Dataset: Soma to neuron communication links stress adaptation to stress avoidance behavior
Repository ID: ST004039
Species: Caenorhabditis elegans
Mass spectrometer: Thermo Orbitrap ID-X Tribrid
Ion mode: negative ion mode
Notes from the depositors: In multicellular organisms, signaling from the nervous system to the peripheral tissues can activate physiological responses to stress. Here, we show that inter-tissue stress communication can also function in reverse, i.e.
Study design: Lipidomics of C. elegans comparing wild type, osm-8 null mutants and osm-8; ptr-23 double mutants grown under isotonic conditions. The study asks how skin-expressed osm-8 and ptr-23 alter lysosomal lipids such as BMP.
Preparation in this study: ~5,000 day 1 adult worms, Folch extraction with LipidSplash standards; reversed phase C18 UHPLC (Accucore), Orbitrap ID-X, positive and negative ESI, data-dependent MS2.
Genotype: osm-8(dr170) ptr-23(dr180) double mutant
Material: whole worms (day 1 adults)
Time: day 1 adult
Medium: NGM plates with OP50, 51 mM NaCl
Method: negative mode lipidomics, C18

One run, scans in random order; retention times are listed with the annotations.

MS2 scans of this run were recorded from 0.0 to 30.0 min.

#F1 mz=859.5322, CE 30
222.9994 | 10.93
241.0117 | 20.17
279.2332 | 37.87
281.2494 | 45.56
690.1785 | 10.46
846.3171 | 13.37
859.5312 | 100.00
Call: Head-group and chain ions give phosphatidylinositol: PI 18:1_18:2, C45H81O13P, [M-H]-. Chain lengths come from the fragments; sn-positions and double-bond positions are open. RT = 530 s.
Assigned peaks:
- 859.5312: C45H80O13P- (precursor)
- 281.2494: C18H33O2-
- 279.2332: C18H31O2-
- 241.0117: C6H10O8P-

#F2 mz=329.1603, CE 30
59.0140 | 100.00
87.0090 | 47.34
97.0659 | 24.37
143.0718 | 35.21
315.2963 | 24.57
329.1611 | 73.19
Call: Ion formula C16H25O7-; adduct and structure open. Estimated probability 0.91. RT = 535 s.
Assigned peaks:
- 329.1611: C16H25O7- (precursor)
- 143.0718: C7H11O3-
- 97.0659: C6H9O-
- 87.0090: C3H3O3-
- 59.0140: C2H3O2-

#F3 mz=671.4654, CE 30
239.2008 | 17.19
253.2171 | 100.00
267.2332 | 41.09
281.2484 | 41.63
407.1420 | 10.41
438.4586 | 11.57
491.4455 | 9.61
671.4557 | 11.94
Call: C37H68O8P-; most likely C37H69O8P as [M-H]-. No structure assigned. Estimated probability 0.98. RT = 543 s.
Assigned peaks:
- 491.4455: C32H59O3-
- 281.2484: C18H33O2-
- 267.2332: C17H31O2-
- 253.2171: C16H29O2-
- 239.2008: C15H27O2-

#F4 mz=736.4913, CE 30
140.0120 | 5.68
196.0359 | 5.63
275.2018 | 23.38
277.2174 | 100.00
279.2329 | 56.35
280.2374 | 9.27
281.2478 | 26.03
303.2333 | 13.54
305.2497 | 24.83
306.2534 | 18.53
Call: Level 3: PE 36:5 | C41H72NO8P | [M-H]-. RT = 550 s.
Assigned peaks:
- 303.2333: C20H31O2-
- 281.2478: C18H33O2-
- 279.2329: C18H31O2-
- 277.2174: C18H29O2-
- 275.2018: C18H27O2-
- 140.0120: C2H7NO4P-

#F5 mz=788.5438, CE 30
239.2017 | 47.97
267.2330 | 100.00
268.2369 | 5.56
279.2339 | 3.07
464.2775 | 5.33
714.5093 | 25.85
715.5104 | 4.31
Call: Fragments are those of a phosphatidylcholine. Mass fits PC 15:1_17:1, C40H76NO8P, as [M+CH3COO]-. RT = 559 s.
Assigned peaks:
- 714.5093: C39H73NO8P- (C3H6O2 lost)
- 464.2775: C22H43NO7P-
- 267.2330: C17H31O2-
- 239.2017: C15H27O2-

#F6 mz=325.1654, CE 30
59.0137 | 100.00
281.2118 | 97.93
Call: Ion formula C17H25O6-; adduct and structure open. Another ion of the same compound would help confirm this. Estimated probability 0.93. RT = 561 s.
Assigned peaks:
- 59.0137: C2H3O2-

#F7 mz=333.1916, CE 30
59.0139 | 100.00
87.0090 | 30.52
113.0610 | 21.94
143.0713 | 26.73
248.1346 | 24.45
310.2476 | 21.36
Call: Ion formula C16H29O7-; adduct and structure open. Another ion of the same compound would help confirm this. Estimated probability 0.95. RT = 549 s.
Assigned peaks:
- 143.0713: C7H11O3-
- 113.0610: C6H9O2-
- 87.0090: C3H3O3-
- 59.0139: C2H3O2-

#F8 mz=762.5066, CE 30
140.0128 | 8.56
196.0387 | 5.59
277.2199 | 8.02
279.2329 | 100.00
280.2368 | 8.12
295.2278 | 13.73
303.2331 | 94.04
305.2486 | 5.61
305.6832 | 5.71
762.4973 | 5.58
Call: Head-group and chain ions give phosphatidylethanolamine: PE 18:2_20:4, C43H74NO8P, [M-H]-. RT = 563 s.
Assigned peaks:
- 305.2486: C20H33O2-
- 303.2331: C20H31O2-
- 295.2278: C18H31O3-
- 279.2329: C18H31O2-
- 196.0387: C5H11NO5P-
- 140.0128: C2H7NO4P-

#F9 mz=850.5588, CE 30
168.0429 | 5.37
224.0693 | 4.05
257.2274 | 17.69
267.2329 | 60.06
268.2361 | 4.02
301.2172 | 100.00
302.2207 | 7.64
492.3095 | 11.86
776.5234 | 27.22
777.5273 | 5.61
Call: Level 3: PC 17:1_20:5 | C45H78NO8P | [M+CH3COO]-. RT = 530 s.
Assigned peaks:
- 776.5234: C44H75NO8P- (C3H6O2 lost)
- 492.3095: C24H47NO7P-
- 301.2172: C20H29O2-
- 267.2329: C17H31O2-
- 257.2274: C19H29-
- 224.0693: C7H15NO5P-
- 168.0429: C4H11NO4P-

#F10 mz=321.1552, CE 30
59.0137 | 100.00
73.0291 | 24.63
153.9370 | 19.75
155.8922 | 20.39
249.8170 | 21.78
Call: Ion formula C14H25O8-; adduct and structure open. Estimated probability 0.98. RT = 545 s.
Assigned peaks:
- 73.0291: C3H5O2-
- 59.0137: C2H3O2-

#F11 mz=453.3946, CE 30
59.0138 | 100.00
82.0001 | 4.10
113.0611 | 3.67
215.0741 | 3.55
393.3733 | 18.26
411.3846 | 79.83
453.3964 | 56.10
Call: Ion formula C28H53O4-; adduct and structure open. Class: Fatty Acyls. Estimated probability 1.00. RT = 559 s.
Assigned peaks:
- 453.3964: C28H53O4- (precursor)
- 411.3846: C26H51O3- (C2H2O lost)
- 393.3733: C26H49O2- (C2H4O2 lost)
- 59.0138: C2H3O2-

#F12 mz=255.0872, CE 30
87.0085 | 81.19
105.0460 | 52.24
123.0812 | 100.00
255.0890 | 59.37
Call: Ion formula C12H15O6-; adduct and structure open. Estimated probability 0.97. RT = 541 s.
Assigned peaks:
- 255.0890: C12H15O6- (precursor)
- 123.0812: C8H11O-
- 87.0085: C3H3O3-

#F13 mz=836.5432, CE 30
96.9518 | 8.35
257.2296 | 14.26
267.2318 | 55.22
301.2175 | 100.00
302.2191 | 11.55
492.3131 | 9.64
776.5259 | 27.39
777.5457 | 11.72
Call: PC 17:1_20:5, C45H78NO8P, [M+HCOO]-; phosphatidylcholine by its class-specific fragments. RT = 530 s.
Assigned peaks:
- 777.5457: C45H78O8P- (CHNO2 lost)
- 301.2175: C20H29O2-

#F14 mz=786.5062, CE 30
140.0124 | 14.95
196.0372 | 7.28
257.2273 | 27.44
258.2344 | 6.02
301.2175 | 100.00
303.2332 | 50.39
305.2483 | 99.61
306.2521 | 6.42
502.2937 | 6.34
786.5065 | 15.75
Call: Level 3: PE 40:8 | C45H74NO8P | [M-H]-. RT = 540 s.
Assigned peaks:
- 786.5065: C45H73NO8P- (precursor)
- 502.2937: C25H45NO7P-
- 305.2483: C20H33O2-
- 303.2332: C20H31O2-
- 301.2175: C20H29O2-
- 257.2273: C19H29-
- 196.0372: C5H11NO5P-
- 140.0124: C2H7NO4P-

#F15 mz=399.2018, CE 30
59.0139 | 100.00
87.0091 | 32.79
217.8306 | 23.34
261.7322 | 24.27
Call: Ion formula C20H31O8-; adduct and structure open. Estimated probability 0.92. RT = 549 s.
Assigned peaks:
- 87.0091: C3H3O3-
- 59.0139: C2H3O2-

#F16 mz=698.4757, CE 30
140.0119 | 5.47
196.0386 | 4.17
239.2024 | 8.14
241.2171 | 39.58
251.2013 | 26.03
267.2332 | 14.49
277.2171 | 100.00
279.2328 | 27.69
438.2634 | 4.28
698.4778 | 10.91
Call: Fragments are those of a phosphatidylethanolamine. Mass fits PE 33:3, C38H70NO8P, as [M-H]-. RT = 550 s.
Assigned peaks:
- 698.4778: C38H69NO8P- (precursor)
- 438.2634: C20H41NO7P-
- 279.2328: C18H31O2-
- 277.2171: C18H29O2-
- 267.2332: C17H31O2-
- 251.2013: C16H27O2-
- 241.2171: C15H29O2-
- 239.2024: C15H27O2-
- 196.0386: C5H11NO5P-
- 140.0119: C2H7NO4P-

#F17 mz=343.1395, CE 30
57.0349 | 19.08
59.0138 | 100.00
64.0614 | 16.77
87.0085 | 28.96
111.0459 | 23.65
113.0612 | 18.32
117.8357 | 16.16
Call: Ion formula C16H23O8-; adduct and structure open. Estimated probability 0.94. RT = 535 s.
Assigned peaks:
- 113.0612: C6H9O2-
- 111.0459: C6H7O2-
- 87.0085: C3H3O3-
- 59.0138: C2H3O2-
- 57.0349: C3H5O-

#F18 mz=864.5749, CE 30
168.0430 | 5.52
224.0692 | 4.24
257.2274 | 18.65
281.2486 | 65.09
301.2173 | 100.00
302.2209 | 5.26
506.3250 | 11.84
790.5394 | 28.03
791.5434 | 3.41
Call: Lipid: PC 18:1_20:5 (C46H80NO8P, [M+CH3COO]-). RT = 571 s.
Assigned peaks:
- 790.5394: C45H77NO8P- (C3H6O2 lost)
- 506.3250: C25H49NO7P-
- 301.2173: C20H29O2-
- 281.2486: C18H33O2-
- 257.2274: C19H29-
- 224.0692: C7H15NO5P-
- 168.0430: C4H11NO4P-

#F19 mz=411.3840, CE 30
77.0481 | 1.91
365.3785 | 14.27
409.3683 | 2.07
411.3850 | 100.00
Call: Ion formula C26H51O3-; adduct and structure open. Estimated probability 0.99. RT = 554 s.
Assigned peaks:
- 411.3850: C26H51O3- (precursor)
- 365.3785: C25H49O- (CH2O2 lost)

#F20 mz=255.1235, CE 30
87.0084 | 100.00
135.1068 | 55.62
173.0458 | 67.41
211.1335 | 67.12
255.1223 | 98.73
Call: Ion formula C13H19O5-; adduct and structure open. Estimated probability 0.90. RT = 539 s.
Assigned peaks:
- 255.1223: C13H19O5- (precursor)
- 211.1335: C12H19O3- (CO2 lost)
- 173.0458: C7H9O5- (C6H10 lost)
- 87.0084: C3H3O3-
Candidates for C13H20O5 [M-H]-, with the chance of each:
- Tricladic acid B, C=C(C(=O)O)C(=CCCCCC(O)CC)C(=O)O (5%)
- Tricladic acid A, C=C(C(=O)O)C(=CCCCCCC(C)O)C(=O)O (5%)
- not listed (90%)

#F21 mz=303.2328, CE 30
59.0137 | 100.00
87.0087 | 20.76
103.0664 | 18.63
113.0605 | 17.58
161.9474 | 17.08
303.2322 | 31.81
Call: Ion formula C20H31O2-; adduct and structure open. May be an in-source fragment. Estimated probability 0.97. RT = 561 s.
Assigned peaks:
- 303.2322: C20H31O2- (precursor)
- 113.0605: C6H9O2-
- 59.0137: C2H3O2-

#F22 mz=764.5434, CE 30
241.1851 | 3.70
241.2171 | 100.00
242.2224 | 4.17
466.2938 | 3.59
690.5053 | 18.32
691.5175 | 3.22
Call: Level 3: PC 15:0_15:0 | C38H76NO8P | [M+CH3COO]-. RT = 581 s.
Assigned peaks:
- 241.2171: C15H29O2-

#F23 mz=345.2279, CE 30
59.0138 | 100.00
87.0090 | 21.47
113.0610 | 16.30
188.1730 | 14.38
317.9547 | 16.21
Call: Ion formula C18H33O6-; adduct and structure open. Estimated probability 0.99. RT = 555 s.
Assigned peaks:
- 113.0610: C6H9O2-
- 87.0090: C3H3O3-
- 59.0138: C2H3O2-

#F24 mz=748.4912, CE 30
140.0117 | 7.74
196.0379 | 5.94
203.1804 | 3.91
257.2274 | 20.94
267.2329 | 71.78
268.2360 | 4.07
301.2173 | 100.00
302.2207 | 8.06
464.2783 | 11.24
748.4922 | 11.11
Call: [M-H]- of PE 17:1_20:5, C42H72NO8P (rule-based lipid annotation). RT = 568 s.
Assigned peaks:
- 748.4922: C42H71NO8P- (precursor)
- 464.2783: C22H43NO7P-
- 301.2173: C20H29O2-
- 267.2329: C17H31O2-
- 257.2274: C19H29-
- 196.0379: C5H11NO5P-
- 140.0117: C2H7NO4P-

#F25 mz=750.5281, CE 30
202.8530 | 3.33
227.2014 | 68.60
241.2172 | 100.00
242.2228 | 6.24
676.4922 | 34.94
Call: Head-group and chain ions give phosphatidylcholine: PC 14:0_15:0, C37H74NO8P, [M+CH3COO]-. Branching and the place of the chain on the backbone are not determined. RT = 538 s.
Assigned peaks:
- 676.4922: C36H71NO8P- (C3H6O2 lost)
- 241.2172: C15H29O2-
- 227.2014: C14H27O2-

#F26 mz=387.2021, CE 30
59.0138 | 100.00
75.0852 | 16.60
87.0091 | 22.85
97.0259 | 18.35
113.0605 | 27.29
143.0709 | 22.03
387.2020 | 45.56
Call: Ion formula C19H31O8-; adduct and structure open. Estimated probability 0.99. RT = 551 s.
Assigned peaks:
- 387.2020: C19H31O8- (precursor)
- 143.0709: C7H11O3-
- 113.0605: C6H9O2-
- 87.0091: C3H3O3-
- 59.0138: C2H3O2-

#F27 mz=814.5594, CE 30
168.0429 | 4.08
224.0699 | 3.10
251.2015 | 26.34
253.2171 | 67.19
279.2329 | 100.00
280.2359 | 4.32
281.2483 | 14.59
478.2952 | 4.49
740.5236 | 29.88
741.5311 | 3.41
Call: Fragments are those of a phosphatidylcholine. Mass fits PC 16:1_18:2, C42H78NO8P, as [M+CH3COO]-. RT = 553 s.
Assigned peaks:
- 740.5236: C41H75NO8P- (C3H6O2 lost)
- 478.2952: C23H45NO7P-
- 281.2483: C18H33O2-
- 279.2329: C18H31O2-
- 253.2171: C16H29O2-
- 251.2015: C16H27O2-
- 168.0429: C4H11NO4P-

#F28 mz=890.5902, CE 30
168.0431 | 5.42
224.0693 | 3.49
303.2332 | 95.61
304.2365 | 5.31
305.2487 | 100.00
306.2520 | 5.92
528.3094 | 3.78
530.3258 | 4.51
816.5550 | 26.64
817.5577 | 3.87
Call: Lipid: PC 20:3_20:4 (C48H82NO8P, [M+CH3COO]-). RT = 562 s.
Assigned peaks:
- 816.5550: C47H79NO8P- (C3H6O2 lost)
- 530.3258: C27H49NO7P-
- 305.2487: C20H33O2-
- 303.2332: C20H31O2-
- 168.0431: C4H11NO4P-

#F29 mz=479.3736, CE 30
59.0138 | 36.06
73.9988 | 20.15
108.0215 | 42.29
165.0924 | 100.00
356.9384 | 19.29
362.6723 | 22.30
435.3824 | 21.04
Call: C29H51O5-; most likely C29H52O5 as [M-H]-. No structure assigned. Estimated probability 0.94. RT = 531 s.
Assigned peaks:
- 165.0924: C10H13O2-
- 108.0215: C6H4O2-•
- 59.0138: C2H3O2-

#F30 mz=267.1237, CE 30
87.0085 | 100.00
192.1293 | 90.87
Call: Ion formula C14H19O5-; adduct and structure open. Another ion of the same compound would help confirm this. Estimated probability 0.93. RT = 542 s.
Assigned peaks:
- 87.0085: C3H3O3-

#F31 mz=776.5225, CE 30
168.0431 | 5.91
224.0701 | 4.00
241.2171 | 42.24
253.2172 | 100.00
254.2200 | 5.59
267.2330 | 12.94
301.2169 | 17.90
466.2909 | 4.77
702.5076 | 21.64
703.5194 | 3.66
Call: C44H75NO8P-; most likely C44H76NO8P as [M-H]-. No structure assigned. Estimated probability 0.95. RT = 554 s.
Assigned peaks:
- 301.2169: C20H29O2-
- 267.2330: C17H31O2-
- 253.2172: C16H29O2-
- 241.2171: C15H29O2-
- 224.0701: C7H15NO5P-
- 168.0431: C4H11NO4P-

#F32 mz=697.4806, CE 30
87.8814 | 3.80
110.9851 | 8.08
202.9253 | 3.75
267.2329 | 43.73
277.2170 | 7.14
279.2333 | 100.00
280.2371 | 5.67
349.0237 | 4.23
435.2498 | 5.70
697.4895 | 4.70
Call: C39H70O8P-; most likely C39H71O8P as [M-H]-. No structure assigned. Estimated probability 0.98. RT = 569 s.
Assigned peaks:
- 697.4895: C39H70O8P- (precursor)
- 279.2333: C18H31O2-
- 277.2170: C18H29O2-
- 267.2329: C17H31O2-
- 110.9851: CH4O4P-
Candidates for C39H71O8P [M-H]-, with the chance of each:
- CCCCCC=CCC=CCCCCCCCC(=O)OC(COC(=O)CCCCCCCC=CCCCCCCC)COP(=O)(O)OC (44%)
- CCC=CCC=CCC=CCCCCCCCCCC(=O)OC(COC(=O)CCCCCCCCCCCCCC)COP(=O)(O)OC (7%)
- CCCCC=CCC=CCCCCCCCC(=O)OC(COC(=O)CCCCCCCC=CCCCCCCCC)COP(=O)(O)OC (4%)
- not listed (45%)

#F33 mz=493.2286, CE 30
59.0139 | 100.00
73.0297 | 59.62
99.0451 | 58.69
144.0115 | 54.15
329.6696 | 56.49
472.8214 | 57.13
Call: Ion formula C22H37O12-; adduct and structure open. Another ion of the same compound would help confirm this. Estimated probability 0.92. RT = 552 s.
Assigned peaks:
- 99.0451: C5H7O2-
- 73.0297: C3H5O2-
- 59.0139: C2H3O2-

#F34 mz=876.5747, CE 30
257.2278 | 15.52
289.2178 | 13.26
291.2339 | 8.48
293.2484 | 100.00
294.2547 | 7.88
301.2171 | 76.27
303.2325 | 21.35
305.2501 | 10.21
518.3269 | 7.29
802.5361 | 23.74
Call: phosphatidylcholine; PC 19:2_20:5; C47H80NO8P; [M+CH3COO]-. RT = 537 s.
Assigned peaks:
- 303.2325: C20H31O2-
- 301.2171: C20H29O2-
- 293.2484: C19H33O2-
- 289.2178: C19H29O2-
- 257.2278: C19H29-

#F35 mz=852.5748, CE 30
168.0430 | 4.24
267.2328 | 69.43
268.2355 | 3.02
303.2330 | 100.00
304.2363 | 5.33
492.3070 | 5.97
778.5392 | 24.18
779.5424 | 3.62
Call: Head-group and chain ions give phosphatidylcholine: PC 17:1_20:4, C45H80NO8P, [M+CH3COO]-. RT = 579 s.
Assigned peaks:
- 778.5392: C44H77NO8P- (C3H6O2 lost)
- 303.2330: C20H31O2-
- 267.2328: C17H31O2-
- 168.0430: C4H11NO4P-

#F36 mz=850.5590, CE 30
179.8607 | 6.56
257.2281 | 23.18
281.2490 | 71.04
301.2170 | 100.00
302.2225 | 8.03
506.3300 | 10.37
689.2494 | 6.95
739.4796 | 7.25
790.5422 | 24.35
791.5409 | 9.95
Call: phosphatidylcholine; PC 18:1_20:5; C46H80NO8P; [M+HCOO]-. RT = 570 s.
Assigned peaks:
- 301.2170: C20H29O2-
- 281.2490: C18H33O2-
- 257.2281: C19H29-

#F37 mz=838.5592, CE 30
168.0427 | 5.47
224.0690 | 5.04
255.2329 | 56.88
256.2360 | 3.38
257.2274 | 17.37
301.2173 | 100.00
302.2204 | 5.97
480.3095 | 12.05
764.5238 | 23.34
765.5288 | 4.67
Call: phosphatidylcholine; PC 16:0_20:5; C44H78NO8P; [M+CH3COO]-. RT = 565 s.
Assigned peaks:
- 764.5238: C43H75NO8P- (C3H6O2 lost)
- 480.3095: C23H47NO7P-
- 301.2173: C20H29O2-
- 257.2274: C19H29-
- 255.2329: C16H31O2-
- 224.0690: C7H15NO5P-
- 168.0427: C4H11NO4P-
